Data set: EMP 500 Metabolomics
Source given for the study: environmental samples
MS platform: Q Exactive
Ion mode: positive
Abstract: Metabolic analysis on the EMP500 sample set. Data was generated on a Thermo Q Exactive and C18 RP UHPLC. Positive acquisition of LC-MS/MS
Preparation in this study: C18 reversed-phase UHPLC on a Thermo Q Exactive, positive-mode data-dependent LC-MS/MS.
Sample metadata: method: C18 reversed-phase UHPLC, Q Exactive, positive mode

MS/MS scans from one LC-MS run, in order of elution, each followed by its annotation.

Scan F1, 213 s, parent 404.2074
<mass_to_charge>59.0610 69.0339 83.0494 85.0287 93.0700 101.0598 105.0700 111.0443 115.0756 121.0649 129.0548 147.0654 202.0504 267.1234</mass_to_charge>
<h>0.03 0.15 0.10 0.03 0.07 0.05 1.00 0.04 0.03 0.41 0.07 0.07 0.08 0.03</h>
<ion>"" "C4H5O+" "C5H7O+" "" "C7H9+" "C5H9O2+" "C8H9+" "" "" "C8H9O+" "C6H9O3+" "C6H11O4+" "C11H8NO3+" ""</ion>
Result: C22H30NO6+; most likely C22H26O6 as [M+NH4]+. No structure assigned.
Structure candidates for C22H26O6 [M+NH4]+, most likely first: Cc1ccc(C2OC3COC(c4ccc(C)cc4)OC3C(C(O)CO)O2)cc1, p=47%; Cc1ccc(C2OCC(C(O)C(O)C3COC(c4ccc(C)cc4)O3)O2)cc1, p=9%; Cc1ccccc1C1OC2COC(c3ccccc3C)OC2C(C(O)CO)O1, p=4%; Cc1ccc(C2OCC(C3OC(c4ccc(C)cc4)OC3C(O)CO)O2)cc1, p=3%; other, p=37%

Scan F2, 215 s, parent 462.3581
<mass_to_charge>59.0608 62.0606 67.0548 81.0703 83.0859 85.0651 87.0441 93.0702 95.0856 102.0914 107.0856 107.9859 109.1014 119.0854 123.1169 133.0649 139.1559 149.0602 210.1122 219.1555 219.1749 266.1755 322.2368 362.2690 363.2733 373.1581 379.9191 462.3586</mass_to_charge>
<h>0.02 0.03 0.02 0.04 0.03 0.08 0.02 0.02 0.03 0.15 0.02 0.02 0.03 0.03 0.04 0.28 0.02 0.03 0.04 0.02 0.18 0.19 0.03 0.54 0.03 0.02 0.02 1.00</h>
<ion>"" "C2H8NO+" "" "C6H9+" "C6H11+" "C5H9O+" "" "C7H9+" "C7H11+" "C5H12NO+" "" "" "C8H13+" "C9H11+" "C9H15+" "C9H9O+" "" "C9H9O2+" "C11H16NO3+" "" "C15H23O+" "C15H24NO3+" "C19H32NO3+" "C22H36NO3+" "" "" "" "C28H48NO4+ (precursor)"</ion>
Result: C28H48NO4+; most likely C28H47NO4 as [M+H]+. No structure assigned.
Structure candidates for C28H47NO4 [M+H]+, most likely first: CC(C)(C)c1cc(CCC(=O)OCCN2C(C)(C)CC(O)CC2(C)C)cc(C(C)(C)C)c1O (in silico), p=18%; CC(C)(C)c1cc(CCC(=O)OC2CC(C)(C)N(CCO)C(C)(C)C2)cc(C(C)(C)C)c1O, p=6%; CCCCc1cc(CCC(=O)OCCN2C(C)(C)CC(O)CC2(C)C)cc(CCCC)c1O, p=5%; other, p=71%

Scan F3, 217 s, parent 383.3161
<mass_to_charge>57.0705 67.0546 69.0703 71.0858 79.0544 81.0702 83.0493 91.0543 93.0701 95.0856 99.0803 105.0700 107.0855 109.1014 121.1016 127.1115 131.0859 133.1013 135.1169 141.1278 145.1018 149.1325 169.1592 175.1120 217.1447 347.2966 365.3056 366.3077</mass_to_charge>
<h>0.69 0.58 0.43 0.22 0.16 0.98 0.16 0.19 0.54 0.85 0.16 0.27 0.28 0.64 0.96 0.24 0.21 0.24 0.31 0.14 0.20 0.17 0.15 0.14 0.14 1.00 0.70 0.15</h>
<ion>"C4H9+" "C5H7+" "C5H9+" "C5H11+" "C6H7+" "C6H9+" "C5H7O+" "C7H7+" "C7H9+" "C7H11+" "C6H11O+" "C8H9+" "C8H11+" "C8H13+" "C9H13+" "C8H15O+" "C10H11+" "C10H13+" "C10H15+" "C9H17O+" "C11H13+" "C11H17+" "C11H21O+" "C12H15O+" "C11H21O4+" "C23H39O2+ (2 H2O lost)" "C23H41O3+ (H2O lost)" ""</ion>
Result: Composition C23H43O4+; not identified further.

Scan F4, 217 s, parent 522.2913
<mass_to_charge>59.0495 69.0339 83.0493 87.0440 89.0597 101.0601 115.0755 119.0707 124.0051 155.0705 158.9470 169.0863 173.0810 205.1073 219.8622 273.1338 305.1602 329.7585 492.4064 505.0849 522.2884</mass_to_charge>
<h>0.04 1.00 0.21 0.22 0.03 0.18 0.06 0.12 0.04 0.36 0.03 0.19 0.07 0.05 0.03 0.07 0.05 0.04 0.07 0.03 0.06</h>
<ion>"" "C4H5O+" "C5H7O+" "C4H7O2+" "" "C5H9O2+" "C6H11O2+" "C5H11O3+" "" "C8H11O3+" "" "C9H13O3+" "C8H13O4+" "C9H17O5+" "" "C13H21O6+" "C14H25O7+" "" "" "" "C24H44NO11+ (precursor)"</ion>
Result: C24H44NO11+; most likely C24H40O11 as [M+NH4]+. No structure assigned. Class: Carboxylic acids and derivatives.

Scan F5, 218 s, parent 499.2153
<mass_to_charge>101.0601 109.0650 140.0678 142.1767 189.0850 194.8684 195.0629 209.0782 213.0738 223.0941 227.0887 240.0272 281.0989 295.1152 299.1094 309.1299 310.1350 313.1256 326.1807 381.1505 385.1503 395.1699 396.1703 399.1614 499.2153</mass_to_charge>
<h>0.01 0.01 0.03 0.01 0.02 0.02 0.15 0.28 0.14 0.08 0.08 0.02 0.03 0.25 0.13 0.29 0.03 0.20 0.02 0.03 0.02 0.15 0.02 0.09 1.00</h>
<ion>"C5H9O2+" "C7H9O+" "" "" "" "" "C8H12NaO4+" "C9H14NaO4+" "C8H14NaO5+" "C10H16NaO4+" "C9H16NaO5+" "" "C12H18NaO6+" "C13H20NaO6+" "C12H20NaO7+" "C14H22NaO6+" "" "C13H22NaO7+" "" "C17H26NaO8+" "C18H25O9+" "" "" "C17H28NaO9+" "C22H36NaO11+ (precursor)"</ion>
Result: C22H36NaO11+; most likely C22H36O11 as [M+Na]+. No structure assigned.

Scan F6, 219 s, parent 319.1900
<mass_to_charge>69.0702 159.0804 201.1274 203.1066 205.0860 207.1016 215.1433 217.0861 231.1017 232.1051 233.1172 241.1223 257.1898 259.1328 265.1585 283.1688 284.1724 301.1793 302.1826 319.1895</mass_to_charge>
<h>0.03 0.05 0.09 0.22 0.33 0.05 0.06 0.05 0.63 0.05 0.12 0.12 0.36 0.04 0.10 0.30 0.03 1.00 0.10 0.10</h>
<ion>"" "C11H11O+" "C14H17O+" "C13H15O2+" "C12H13O3+" "C12H15O3+" "C15H19O+" "C13H13O3+" "C14H15O3+ (C5H12O lost)" "" "C14H17O3+ (C5H10O lost)" "C16H17O2+ (C3H10O2 lost)" "C18H25O+ (CH2O3 lost)" "" "C19H21O+ (3 H2O lost)" "C19H23O2+ (2 H2O lost)" "" "C19H25O3+ (H2O lost)" "" "C19H27O4+ (precursor)"</ion>
Result: Composition C19H27O4+; not identified further.

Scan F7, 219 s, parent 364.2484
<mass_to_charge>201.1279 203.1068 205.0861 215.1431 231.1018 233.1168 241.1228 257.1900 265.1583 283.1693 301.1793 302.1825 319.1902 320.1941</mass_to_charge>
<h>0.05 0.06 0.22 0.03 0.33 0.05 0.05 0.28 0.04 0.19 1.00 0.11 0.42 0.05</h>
<ion>"C14H17O+" "C13H15O2+" "C12H13O3+" "" "" "C14H17O3+" "" "C18H25O+" "C19H21O+ (C2H13NO3 lost)" "C19H23O2+ (C2H11NO2 lost)" "C19H25O3+ (C2H9NO lost)" "" "C19H27O4+ (C2H7N lost)" ""</ion>
Result: C21H34NO4+; most likely C21H30O4 as [M+NH4]+. No structure assigned.

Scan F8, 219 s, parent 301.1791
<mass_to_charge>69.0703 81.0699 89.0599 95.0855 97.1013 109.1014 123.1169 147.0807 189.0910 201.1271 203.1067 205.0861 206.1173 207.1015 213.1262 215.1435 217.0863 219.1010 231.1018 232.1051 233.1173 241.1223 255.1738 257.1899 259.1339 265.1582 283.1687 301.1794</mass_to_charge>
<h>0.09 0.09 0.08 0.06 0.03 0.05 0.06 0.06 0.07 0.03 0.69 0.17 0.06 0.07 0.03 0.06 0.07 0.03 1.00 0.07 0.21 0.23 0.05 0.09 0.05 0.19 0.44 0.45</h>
<ion>"C5H9+" "C6H9+" "" "C7H11+" "" "C8H13+" "C9H15+" "C10H11O+" "C12H13O2+" "" "C13H15O2+ (C6H10O lost)" "C12H13O3+ (C7H12 lost)" "" "C12H15O3+ (C7H10 lost)" "" "C15H19O+ (C4H6O2 lost)" "C13H13O3+ (C6H12 lost)" "" "C14H15O3+ (C5H10 lost)" "" "C14H17O3+ (C5H8 lost)" "C16H17O2+ (C3H8O lost)" "C18H23O+ (CH2O2 lost)" "C18H25O+ (CO2 lost)" "C16H19O3+ (C3H6 lost)" "C19H21O+ (2 H2O lost)" "C19H23O2+ (H2O lost)" "C19H25O3+ (precursor)"</ion>
Result: Composition C19H25O3+; not identified further. Co-elutes with F6, which gives this ion as a fragment: possibly formed in the source.

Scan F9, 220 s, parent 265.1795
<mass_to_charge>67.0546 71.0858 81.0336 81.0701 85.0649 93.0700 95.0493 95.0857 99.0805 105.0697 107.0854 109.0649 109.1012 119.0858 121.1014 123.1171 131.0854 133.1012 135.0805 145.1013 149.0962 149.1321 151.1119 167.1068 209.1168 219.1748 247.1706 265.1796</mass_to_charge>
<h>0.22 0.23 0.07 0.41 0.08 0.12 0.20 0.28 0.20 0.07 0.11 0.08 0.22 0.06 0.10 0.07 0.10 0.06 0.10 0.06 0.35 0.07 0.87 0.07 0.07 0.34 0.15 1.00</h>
<ion>"C5H7+" "C5H11+" "C5H5O+" "C6H9+" "" "C7H9+" "C6H7O+" "C7H11+" "C6H11O+" "C8H9+" "C8H11+" "C7H9O+" "C8H13+" "C9H11+" "C9H13+" "C9H15+" "C10H11+" "C10H13+" "C9H11O+" "C11H13+" "C10H13O+" "C11H17+" "C10H15O+" "" "" "C15H23O+ (CH2O2 lost)" "C16H23O2+ (H2O lost)" "C16H25O3+ (precursor)"</ion>
Result: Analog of FA 18:3;O; mass difference -30.0470, -C2H6. Likely C16H24O3, observed as [M+H]+. Treat the relationship as a lead only.

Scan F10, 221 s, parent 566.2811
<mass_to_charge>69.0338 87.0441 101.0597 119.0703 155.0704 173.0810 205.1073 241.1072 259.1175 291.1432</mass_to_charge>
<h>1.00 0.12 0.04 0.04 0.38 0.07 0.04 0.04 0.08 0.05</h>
<ion>"C4H5O+" "C4H7O2+" "C5H9O2+" "" "C8H11O3+" "C8H13O4+" "" "" "C12H19O6+" "C13H23O7+"</ion>
Result: C25H44NO13+; most likely C25H40O13 as [M+NH4]+. No structure assigned. Class: Carboxylic acids and derivatives.
Structure candidates for C25H40O13 [M+NH4]+, most likely first: COC(=O)CC(C)OC(=O)CC(C)OC(=O)CC(C)OC(=O)CC(C)OC(=O)CC(C)OC(=O)CC(C)O (in silico), p=20%; other, p=80%

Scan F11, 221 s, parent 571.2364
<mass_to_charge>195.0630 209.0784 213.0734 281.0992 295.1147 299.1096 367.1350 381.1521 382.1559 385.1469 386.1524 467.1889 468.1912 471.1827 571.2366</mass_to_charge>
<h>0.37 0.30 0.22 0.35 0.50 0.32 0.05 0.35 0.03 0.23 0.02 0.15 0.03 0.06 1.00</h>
<ion>"C8H12NaO4+" "C9H14NaO4+" "C8H14NaO5+" "C12H18NaO6+" "C13H20NaO6+" "C12H20NaO7+" "C16H24NaO8+" "C17H26NaO8+" "" "C16H26NaO9+" "" "" "" "C20H32NaO11+" "C25H40NaO13+ (precursor)"</ion>
Result: C25H40NaO13+; most likely C25H40O13 as [M+Na]+. No structure assigned. Class: Carboxylic acids and derivatives.
Structure candidates for C25H40O13 [M+Na]+, most likely first: COC(=O)CC(C)OC(=O)CC(C)OC(=O)CC(C)OC(=O)CC(C)OC(=O)CC(C)OC(=O)CC(C)O (in silico), p=18%; CCC(O)C(=O)OC(CC)C(=O)OC(CC)C(=O)OC(CC)C(=O)OC(CC)C(=O)OC(CC)C(=O)OC, p=4%; other, p=78%

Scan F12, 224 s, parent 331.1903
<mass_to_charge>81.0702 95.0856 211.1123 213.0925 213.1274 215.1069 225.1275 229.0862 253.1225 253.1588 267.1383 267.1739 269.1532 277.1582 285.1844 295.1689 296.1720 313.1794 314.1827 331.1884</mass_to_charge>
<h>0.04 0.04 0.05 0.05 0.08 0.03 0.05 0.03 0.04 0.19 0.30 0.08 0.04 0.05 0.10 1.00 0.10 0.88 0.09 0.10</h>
<ion>"" "C7H11+" "" "" "" "" "" "" "C17H17O2+ (C3H10O2 lost)" "" "C18H19O2+ (C2H8O2 lost)" "" "C18H21O2+ (C2H6O2 lost)" "" "C19H25O2+ (CH2O2 lost)" "C20H23O2+ (2 H2O lost)" "" "C20H25O3+ (H2O lost)" "" "C20H27O4+ (precursor)"</ion>
Result: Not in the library, but it fragments like delta-Undecalactone (CCCCCCC1CCCC(=O)O1) offset by +146.0368 = +C9H6O2. That gives C20H26O4 ([M+H]+). The formula is firmer than the structure.

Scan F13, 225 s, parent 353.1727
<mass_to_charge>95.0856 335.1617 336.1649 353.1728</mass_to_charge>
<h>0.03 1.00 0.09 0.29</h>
<ion>"" "C20H24NaO3+ (H2O lost)" "" "C20H26NaO4+ (precursor)"</ion>
Result: Ion formula probably C20H26NaO4+.

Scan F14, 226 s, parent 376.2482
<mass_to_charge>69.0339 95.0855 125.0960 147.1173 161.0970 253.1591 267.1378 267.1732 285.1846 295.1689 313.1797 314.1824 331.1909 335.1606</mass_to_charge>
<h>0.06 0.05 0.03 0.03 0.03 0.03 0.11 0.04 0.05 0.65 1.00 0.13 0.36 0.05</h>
<ion>"C4H5O+" "C7H11+" "" "" "" "" "" "" "C19H25O2+ (C3H9NO2 lost)" "C20H23O2+ (C2H11NO2 lost)" "C20H25O3+ (C2H9NO lost)" "" "C20H27O4+ (C2H7N lost)" ""</ion>
Result: C22H34NO4+; most likely C22H30O4 as [M+NH4]+. No structure assigned.

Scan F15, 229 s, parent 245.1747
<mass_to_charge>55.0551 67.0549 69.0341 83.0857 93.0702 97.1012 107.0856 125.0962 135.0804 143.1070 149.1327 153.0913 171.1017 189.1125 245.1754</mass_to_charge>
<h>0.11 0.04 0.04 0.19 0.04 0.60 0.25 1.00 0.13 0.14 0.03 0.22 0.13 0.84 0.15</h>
<ion>"C4H7+" "C5H7+" "" "C6H11+" "" "C7H13+" "C8H11+" "C8H13O+" "" "C8H15O2+" "" "" "C9H15O3+ (C4H10O lost)" "C9H17O4+ (C4H8 lost)" "C13H25O4+ (precursor)"</ion>
Result: C13H25O4+; most likely C13H24O4 as [M+H]+. No structure assigned. Class: Fatty Acyls.
Structure candidates for C13H24O4 [M+H]+, most likely first: 9-butoxy-9-oxononanoic acid, CCCCOC(=O)CCCCCCCC(=O)O (in silico), p=16%; other, p=84%

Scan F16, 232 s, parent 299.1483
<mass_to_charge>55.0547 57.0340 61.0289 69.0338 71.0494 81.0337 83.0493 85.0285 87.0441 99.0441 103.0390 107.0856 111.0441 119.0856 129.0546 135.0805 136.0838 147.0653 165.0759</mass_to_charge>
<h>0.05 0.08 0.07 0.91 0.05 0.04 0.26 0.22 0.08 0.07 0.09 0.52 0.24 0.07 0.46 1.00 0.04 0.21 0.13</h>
<ion>"C4H7+" "C3H5O+" "C2H5O2+" "C4H5O+" "C4H7O+" "" "C5H7O+" "C4H5O2+" "C4H7O2+" "C5H7O2+" "C4H7O3+" "C8H11+" "C6H7O2+" "C9H11+" "C6H9O3+" "C9H11O+" "" "C6H11O4+" "C6H13O5+"</ion>
Result: C15H23O6+; most likely C15H22O6 as [M+H]+. No structure assigned.
Structure candidates for C15H22O6 [M+H]+, most likely first: Cc1ccc(C2OCC(O)C(C(O)C(O)CO)O2)cc1C, p=14%; Cc1ccc(C2OC(CO)C(O)C(C(O)CO)O2)cc1C, p=11%; Cc1ccc(C2OCC(O)C(C(O)C(O)CO)O2)c(C)c1, p=5%; other, p=70%

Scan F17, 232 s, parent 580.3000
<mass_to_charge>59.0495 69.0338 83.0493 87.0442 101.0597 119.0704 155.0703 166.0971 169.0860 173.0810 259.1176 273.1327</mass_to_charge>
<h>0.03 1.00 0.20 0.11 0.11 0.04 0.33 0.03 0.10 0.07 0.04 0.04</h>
<ion>"" "C4H5O+" "C5H7O+" "C4H7O2+" "C5H9O2+" "C5H11O3+" "C8H11O3+" "" "C9H13O3+" "C8H13O4+" "C12H19O6+" ""</ion>
Result: C26H46NO13+; most likely C26H42O13 as [M+NH4]+. No structure assigned.

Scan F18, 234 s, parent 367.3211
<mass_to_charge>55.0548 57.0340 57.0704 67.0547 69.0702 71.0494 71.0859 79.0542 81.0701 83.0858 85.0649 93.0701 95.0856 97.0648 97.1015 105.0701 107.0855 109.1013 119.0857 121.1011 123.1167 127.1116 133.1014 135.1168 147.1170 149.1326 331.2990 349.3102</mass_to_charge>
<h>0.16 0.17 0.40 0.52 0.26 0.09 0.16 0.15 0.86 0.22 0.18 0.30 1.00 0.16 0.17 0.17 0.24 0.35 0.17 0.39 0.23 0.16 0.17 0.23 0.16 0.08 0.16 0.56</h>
<ion>"" "" "" "C5H7+" "" "" "" "C6H7+" "C6H9+" "C6H11+" "C5H9O+" "C7H9+" "C7H11+" "C6H9O+" "C7H13+" "C8H9+" "C8H11+" "C8H13+" "C9H11+" "C9H13+" "C9H15+" "" "C10H13+" "C10H15+" "C11H15+" "C11H17+" "C23H39O+ (2 H2O lost)" "C23H41O2+ (H2O lost)"</ion>
Result: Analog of FA 20:2; mass difference +58.0419, +C3H6O. That gives C23H42O3 ([M+H]+). Treat the relationship as a lead only.

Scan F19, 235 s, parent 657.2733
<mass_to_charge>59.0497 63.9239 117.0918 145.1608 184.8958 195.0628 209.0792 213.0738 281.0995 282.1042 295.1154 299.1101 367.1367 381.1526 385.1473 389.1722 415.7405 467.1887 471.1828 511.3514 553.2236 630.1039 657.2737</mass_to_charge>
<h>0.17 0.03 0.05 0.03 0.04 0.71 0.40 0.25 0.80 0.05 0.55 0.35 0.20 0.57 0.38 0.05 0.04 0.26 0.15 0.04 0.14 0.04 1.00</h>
<ion>"C3H7O+" "" "C6H13O2+" "" "" "C8H12NaO4+" "C9H14NaO4+" "C8H14NaO5+" "C12H18NaO6+" "" "C13H20NaO6+" "C12H20NaO7+" "C16H24NaO8+" "" "" "" "" "" "C20H32NaO11+" "" "C25H38NaO12+" "" "C29H46NaO15+ (precursor)"</ion>
Result: C29H46NaO15+; most likely C29H46O15 as [M+Na]+. No structure assigned. Class: Carboxylic acids and derivatives.
Structure candidates for C29H46O15 [M+Na]+, most likely first: COC(=O)CC(C)OC(=O)CC(C)OC(=O)CC(C)OC(=O)CC(C)OC(=O)CC(C)OC(=O)CC(C)OC(=O)CC(C)O (in silico), p=18%; other, p=82%

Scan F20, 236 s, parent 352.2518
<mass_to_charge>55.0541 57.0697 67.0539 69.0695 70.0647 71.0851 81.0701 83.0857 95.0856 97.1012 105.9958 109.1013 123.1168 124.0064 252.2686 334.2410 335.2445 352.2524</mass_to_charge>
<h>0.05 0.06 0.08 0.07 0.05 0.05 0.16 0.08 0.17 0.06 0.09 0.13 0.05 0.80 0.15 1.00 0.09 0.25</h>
<ion>"C4H7+" "C4H9+" "C5H7+" "C5H9+" "C4H8N+" "C5H11+" "C6H9+" "C6H11+" "C7H11+" "C7H13+" "C2H4NO2S+" "C8H13+" "C9H15+" "C2H6NO3S+" "C17H34N+ (H4O4S lost)" "C17H36NO3S+ (H2O lost)" "" "C17H38NO4S+ (precursor)"</ion>
Result: C17H38NO4S+; most likely C17H37NO4S as [M+H]+. No structure assigned. Class: Organic sulfonic acids and derivatives.
Structure candidates for C17H37NO4S [M+H]+, most likely first: Capnine, CC(C)CCCCCCCCCCCC(O)C(N)CS(=O)(=O)O, p=30%; CCCCCCCCCCCCCCC(O)C(N)CS(=O)(=O)O (in silico), p=8%; other, p=62%

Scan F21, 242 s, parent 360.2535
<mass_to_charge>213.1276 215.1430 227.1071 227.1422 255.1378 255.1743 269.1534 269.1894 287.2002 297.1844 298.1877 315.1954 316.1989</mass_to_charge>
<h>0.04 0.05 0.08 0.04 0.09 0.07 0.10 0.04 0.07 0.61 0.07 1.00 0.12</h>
<ion>"" "C15H19O+" "" "" "" "C18H23O+" "" "" "C19H27O2+ (C3H7NO lost)" "C20H25O2+ (C2H9NO lost)" "" "C20H27O3+ (C2H7N lost)" ""</ion>
Result: Composition C22H34NO3+; not identified further.

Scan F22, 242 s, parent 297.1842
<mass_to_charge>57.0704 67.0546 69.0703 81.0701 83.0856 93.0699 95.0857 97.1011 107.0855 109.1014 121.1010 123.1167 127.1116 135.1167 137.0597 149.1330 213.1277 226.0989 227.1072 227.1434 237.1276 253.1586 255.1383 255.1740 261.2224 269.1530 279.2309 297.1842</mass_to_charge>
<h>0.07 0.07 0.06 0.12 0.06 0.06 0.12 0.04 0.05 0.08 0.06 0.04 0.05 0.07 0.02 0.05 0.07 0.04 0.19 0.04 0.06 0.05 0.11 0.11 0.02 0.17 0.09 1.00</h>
<ion>"C4H9+" "C5H7+" "C5H9+" "C6H9+" "C6H11+" "C7H9+" "C7H11+" "C7H13+" "C8H11+" "C8H13+" "C9H13+" "C9H15+" "C8H15O+" "C10H15+" "C8H9O2+" "C11H17+" "C15H17O+ (C5H8O lost)" "C15H14O2+•" "C15H15O2+ (C5H10 lost)" "C16H19O+ (C4H6O lost)" "C17H17O+ (C3H8O lost)" "C18H21O+ (C2H4O lost)" "C17H19O2+ (C3H6 lost)" "C18H23O+ (C2H2O lost)" "" "C18H21O2+ (C2H4 lost)" "" "C20H25O2+ (precursor)"</ion>
Result: Composition C20H25O2+; not identified further.
